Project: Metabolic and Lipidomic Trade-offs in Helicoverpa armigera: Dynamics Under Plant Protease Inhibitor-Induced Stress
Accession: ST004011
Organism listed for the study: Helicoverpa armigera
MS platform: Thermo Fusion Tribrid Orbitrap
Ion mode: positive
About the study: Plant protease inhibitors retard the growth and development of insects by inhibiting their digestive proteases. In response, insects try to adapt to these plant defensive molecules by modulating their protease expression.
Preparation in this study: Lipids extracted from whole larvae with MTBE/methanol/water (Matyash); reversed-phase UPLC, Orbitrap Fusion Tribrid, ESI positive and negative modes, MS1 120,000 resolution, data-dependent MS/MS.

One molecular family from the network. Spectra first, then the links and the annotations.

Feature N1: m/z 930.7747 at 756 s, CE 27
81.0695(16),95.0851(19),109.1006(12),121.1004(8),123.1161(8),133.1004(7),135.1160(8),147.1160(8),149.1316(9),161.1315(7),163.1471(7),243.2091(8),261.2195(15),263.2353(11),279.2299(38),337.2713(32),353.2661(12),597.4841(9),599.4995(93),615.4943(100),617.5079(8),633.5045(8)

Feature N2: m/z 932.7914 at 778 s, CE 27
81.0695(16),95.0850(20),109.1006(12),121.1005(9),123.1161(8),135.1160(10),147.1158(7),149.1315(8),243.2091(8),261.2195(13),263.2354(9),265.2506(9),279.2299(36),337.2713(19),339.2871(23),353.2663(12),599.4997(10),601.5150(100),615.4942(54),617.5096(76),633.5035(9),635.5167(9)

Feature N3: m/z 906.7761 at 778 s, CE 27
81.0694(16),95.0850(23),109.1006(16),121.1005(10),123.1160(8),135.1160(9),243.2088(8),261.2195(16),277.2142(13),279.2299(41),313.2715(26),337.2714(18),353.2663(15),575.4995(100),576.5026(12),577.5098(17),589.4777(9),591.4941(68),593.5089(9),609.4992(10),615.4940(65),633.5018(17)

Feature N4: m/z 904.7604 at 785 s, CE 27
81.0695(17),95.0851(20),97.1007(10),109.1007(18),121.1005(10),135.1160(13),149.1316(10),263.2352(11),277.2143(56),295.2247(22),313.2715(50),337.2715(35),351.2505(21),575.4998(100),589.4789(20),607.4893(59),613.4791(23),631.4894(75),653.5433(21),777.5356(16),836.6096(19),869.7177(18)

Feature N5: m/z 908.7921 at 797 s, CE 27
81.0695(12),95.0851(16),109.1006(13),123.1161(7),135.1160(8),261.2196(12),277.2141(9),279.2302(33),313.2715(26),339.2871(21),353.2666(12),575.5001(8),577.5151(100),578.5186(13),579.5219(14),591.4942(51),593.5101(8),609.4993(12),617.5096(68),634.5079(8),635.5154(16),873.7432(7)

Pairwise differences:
N5 = N3 +H2 (2.0159)
N2 = N3 +C2H2 (26.0153)
N3 = N4 +H2 (2.0157)
N2 = N1 +H2 (2.0168)

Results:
N3: Main product ions: 591.4941 C37H67O5+, 575.4995 C37H67O4+. Tentative composition C55H104NO8+.
N5: Assigned ions: 591.4942 C37H67O5+, 577.5151 C37H69O4+, 313.2715 C19H37O3+, 279.2302 C18H31O2+. Tentative composition C55H106NO8+.
N2: Tentative composition C57H106NO8+.
N4: Tentative composition C55H102NO8+.
N1: Tentative composition C57H104NO8+.
